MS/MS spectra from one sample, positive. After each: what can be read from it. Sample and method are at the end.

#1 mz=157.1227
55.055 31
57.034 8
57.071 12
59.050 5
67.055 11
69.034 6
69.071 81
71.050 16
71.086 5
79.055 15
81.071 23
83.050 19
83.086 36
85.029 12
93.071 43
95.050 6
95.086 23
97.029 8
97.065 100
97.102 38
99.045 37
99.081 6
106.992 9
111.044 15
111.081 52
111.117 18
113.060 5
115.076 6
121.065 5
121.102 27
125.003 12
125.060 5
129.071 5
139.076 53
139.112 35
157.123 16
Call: Ion C9H17O2+, likely [M+H]+ of C9H16O2; structure open. Elutes at 9.2 min.
Peak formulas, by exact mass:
- 55.055 C4H7+
- 57.034 C3H5O+
- 57.071 C4H9+
- 59.050 C3H7O+ loss of C6H10O
- 67.055 C5H7+ loss of C4H10O2
- 69.034 C4H5O+ loss of C5H12O
- 69.071 C5H9+ loss of C4H8O2
- 71.050 C4H7O+ loss of C5H10O
- 71.086 C5H11+ loss of C4H6O2
- 79.055 C6H7+ loss of C3H10O2
- 81.071 C6H9+ loss of C3H8O2
- 83.050 C5H7O+ loss of C4H10O
- 83.086 C6H11+ loss of C3H6O2
- 85.029 C4H5O2+ loss of C5H12
- 93.071 C7H9+ loss of C2H8O2
- 95.050 C6H7O+ loss of C3H10O
- 95.086 C7H11+ loss of C2H6O2
- 97.065 C6H9O+ loss of C3H8O
- 97.102 C7H13+ loss of C2H4O2
- 99.045 C5H7O2+ loss of C4H10
- 99.081 C6H11O+ loss of C3H6O
- 111.081 C7H11O+ loss of C2H6O
- 111.117 C8H15+ loss of CH2O2
- 113.060 C6H9O2+ loss of C3H8
- 115.076 C6H11O2+ loss of C3H6
- 121.102 C9H13+ loss of 2 H2O
- 139.112 C9H15O+ loss of H2O
- 157.123 C9H17O2+ precursor

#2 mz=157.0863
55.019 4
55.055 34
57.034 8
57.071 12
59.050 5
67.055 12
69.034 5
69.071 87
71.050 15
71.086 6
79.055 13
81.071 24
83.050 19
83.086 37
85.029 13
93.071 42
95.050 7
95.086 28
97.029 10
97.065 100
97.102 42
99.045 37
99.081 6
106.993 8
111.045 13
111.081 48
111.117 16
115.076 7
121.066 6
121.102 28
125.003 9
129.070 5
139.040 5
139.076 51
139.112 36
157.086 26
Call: Composition C8H13O3+; not identified further. Elutes at 9.2 min.
Peak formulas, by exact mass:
- 55.019 C3H3O+
- 55.055 C4H7+
- 57.034 C3H5O+
- 57.071 C4H9+
- 59.050 C3H7O+ loss of C5H6O2
- 67.055 C5H7+ loss of C3H6O3
- 69.034 C4H5O+ loss of C4H8O2
- 69.071 C5H9+ loss of C3H4O3
- 71.050 C4H7O+ loss of C4H6O2
- 71.086 C5H11+ loss of C3H2O3
- 79.055 C6H7+ loss of C2H6O3
- 81.071 C6H9+ loss of C2H4O3
- 83.050 C5H7O+ loss of C3H6O2
- 83.086 C6H11+ loss of C2H2O3
- 85.029 C4H5O2+ loss of C4H8O
- 93.071 C7H9+ loss of CH2O2 + H2O
- 95.050 C6H7O+ loss of C2H6O2
- 95.086 C7H11+ loss of CH2O3
- 97.029 C5H5O2+ loss of C3H8O
- 97.065 C6H9O+ loss of C2H4O2
- 99.045 C5H7O2+ loss of C3H6O
- 99.081 C6H11O+ loss of C2H2O2
- 111.045 C6H7O2+ loss of C2H6O
- 111.081 C7H11O+ loss of CH2O2
- 115.076 C6H11O2+ loss of C2H2O
- 121.066 C8H9O+ loss of 2 H2O
- 139.076 C8H11O2+ loss of H2O
- 157.086 C8H13O3+ precursor

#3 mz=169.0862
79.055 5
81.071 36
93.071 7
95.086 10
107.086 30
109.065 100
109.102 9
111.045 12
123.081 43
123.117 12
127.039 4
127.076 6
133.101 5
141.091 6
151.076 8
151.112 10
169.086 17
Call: Composition C9H13O3+; not identified further. Elutes at 9.2 min.
Peak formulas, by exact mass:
- 79.055 C6H7+ loss of C3H6O3
- 81.071 C6H9+ loss of C3H4O3
- 93.071 C7H9+ loss of C2H4O3
- 95.086 C7H11+ loss of C2H2O3
- 107.086 C8H11+ loss of CH2O3
- 109.065 C7H9O+ loss of C2H4O2
- 111.045 C6H7O2+ loss of C3H6O
- 127.039 C6H7O3+ loss of C3H6
- 127.076 C7H11O2+ loss of C2H2O
- 141.091 C8H13O2+ loss of CO
- 151.076 C9H11O2+ loss of H2O
- 169.086 C9H13O3+ precursor

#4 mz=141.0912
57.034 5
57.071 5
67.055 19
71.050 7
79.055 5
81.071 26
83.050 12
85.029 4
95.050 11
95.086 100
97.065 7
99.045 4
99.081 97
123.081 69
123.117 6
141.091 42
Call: Composition C8H13O2+; not identified further. Elutes at 9.2 min.
Peak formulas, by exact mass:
- 57.034 C3H5O+ loss of C5H8O
- 57.071 C4H9+ loss of C4H4O2
- 67.055 C5H7+ loss of C3H6O2
- 71.050 C4H7O+ loss of C4H6O
- 79.055 C6H7+ loss of C2H6O2
- 81.071 C6H9+ loss of C2H4O2
- 83.050 C5H7O+ loss of C3H6O
- 85.029 C4H5O2+ loss of C4H8
- 95.050 C6H7O+ loss of C2H6O
- 95.086 C7H11+ loss of CH2O2
- 97.065 C6H9O+ loss of C2H4O
- 99.045 C5H7O2+ loss of C3H6
- 99.081 C6H11O+ loss of C2H2O
- 141.091 C8H13O2+ precursor

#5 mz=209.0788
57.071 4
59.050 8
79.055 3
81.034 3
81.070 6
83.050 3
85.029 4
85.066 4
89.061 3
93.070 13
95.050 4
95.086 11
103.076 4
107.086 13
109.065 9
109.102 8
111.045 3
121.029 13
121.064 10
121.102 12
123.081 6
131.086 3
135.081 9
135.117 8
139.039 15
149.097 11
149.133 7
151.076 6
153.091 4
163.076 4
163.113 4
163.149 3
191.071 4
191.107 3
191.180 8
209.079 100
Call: Ion C9H14NaO4+, likely [M+Na]+ of C9H14O4; structure open. Elutes at 9.2 min.
Peak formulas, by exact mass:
- 57.071 C4H9+
- 59.050 C3H7O+
- 79.055 C6H7+
- 81.034 C5H5O+
- 81.070 C6H9+
- 83.050 C5H7O+
- 85.029 C4H5O2+
- 85.066 C5H9O+
- 89.061 C4H9O2+
- 93.070 C7H9+
- 95.050 C6H7O+
- 95.086 C7H11+
- 103.076 C5H11O2+
- 107.086 C8H11+
- 109.065 C7H9O+
- 111.045 C6H7O2+ loss of C3H7NaO2
- 121.029 C7H5O2+ loss of C2H9NaO2
- 135.081 C9H11O+ loss of H3NaO3
- 139.039 C7H7O3+ loss of C2H7NaO
- 151.076 C9H11O2+ loss of H3NaO2
- 209.079 C9H14NaO4+ precursor

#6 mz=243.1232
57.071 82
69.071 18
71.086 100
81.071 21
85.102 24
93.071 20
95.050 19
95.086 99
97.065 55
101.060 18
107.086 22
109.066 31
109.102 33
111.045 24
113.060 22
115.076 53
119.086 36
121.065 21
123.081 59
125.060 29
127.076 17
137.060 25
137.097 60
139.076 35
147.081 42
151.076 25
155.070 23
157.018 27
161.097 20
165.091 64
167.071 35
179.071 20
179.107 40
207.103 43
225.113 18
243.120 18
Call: Ion C12H19O5+, likely [M+H]+ of C12H18O5; structure open. Elutes at 9.2 min.
Peak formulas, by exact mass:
- 57.071 C4H9+
- 69.071 C5H9+
- 71.086 C5H11+
- 81.071 C6H9+
- 85.102 C6H13+
- 93.071 C7H9+
- 95.050 C6H7O+
- 95.086 C7H11+
- 97.065 C6H9O+
- 101.060 C5H9O2+
- 107.086 C8H11+
- 109.066 C7H9O+
- 109.102 C8H13+
- 111.045 C6H7O2+
- 113.060 C6H9O2+
- 115.076 C6H11O2+
- 119.086 C9H11+
- 121.065 C8H9O+
- 125.060 C7H9O2+
- 127.076 C7H11O2+
- 137.060 C8H9O2+
- 137.097 C9H13O+
- 139.076 C8H11O2+
- 147.081 C10H11O+ loss of C2H8O4
- 151.076 C9H11O2+ loss of C3H8O3
- 161.097 C11H13O+ loss of CH6O4
- 165.091 C10H13O2+ loss of C2H6O3
- 167.071 C9H11O3+ loss of C3H8O2
- 179.071 C10H11O3+ loss of C2H8O2
- 179.107 C11H15O2+ loss of CH2O2 + H2O
- 207.103 C12H15O3+ loss of 2 H2O
- 225.113 C12H17O4+ loss of H2O

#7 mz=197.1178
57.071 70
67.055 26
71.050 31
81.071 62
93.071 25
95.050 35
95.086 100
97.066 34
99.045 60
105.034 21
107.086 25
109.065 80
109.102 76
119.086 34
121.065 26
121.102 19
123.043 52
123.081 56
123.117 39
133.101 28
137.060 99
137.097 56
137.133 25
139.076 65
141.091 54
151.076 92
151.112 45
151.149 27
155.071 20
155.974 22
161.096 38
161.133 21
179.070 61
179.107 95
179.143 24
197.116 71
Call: Unassigned. Elutes at 9.2 min.

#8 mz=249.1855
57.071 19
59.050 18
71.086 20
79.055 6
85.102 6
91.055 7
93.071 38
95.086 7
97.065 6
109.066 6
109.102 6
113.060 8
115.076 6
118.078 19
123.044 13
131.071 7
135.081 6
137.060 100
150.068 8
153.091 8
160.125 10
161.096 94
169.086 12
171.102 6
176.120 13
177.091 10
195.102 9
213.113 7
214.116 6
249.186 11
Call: Ion C16H25O2+, likely [M+H]+ of C16H24O2; structure open. Elutes at 9.2 min.
Peak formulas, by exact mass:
- 57.071 C4H9+
- 59.050 C3H7O+
- 71.086 C5H11+
- 79.055 C6H7+
- 85.102 C6H13+
- 91.055 C7H7+
- 93.071 C7H9+
- 95.086 C7H11+
- 97.065 C6H9O+
- 109.066 C7H9O+
- 109.102 C8H13+
- 113.060 C6H9O2+
- 115.076 C6H11O2+
- 118.078 C9H10+•
- 123.044 C7H7O2+
- 135.081 C9H11O+
- 137.060 C8H9O2+
- 153.091 C9H13O2+ loss of C7H12
- 160.125 C12H16+•
- 161.096 C11H13O+ loss of C5H12O
- 176.120 C12H16O+•
- 177.091 C11H13O2+ loss of C5H12
- 249.186 C16H25O2+ precursor

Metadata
Source given for the study: C57BL/6
MS platform: Q-Exactive
Study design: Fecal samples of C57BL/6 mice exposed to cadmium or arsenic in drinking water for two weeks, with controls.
Method: nanoLC Q-Exactive positive DDA
Dataset: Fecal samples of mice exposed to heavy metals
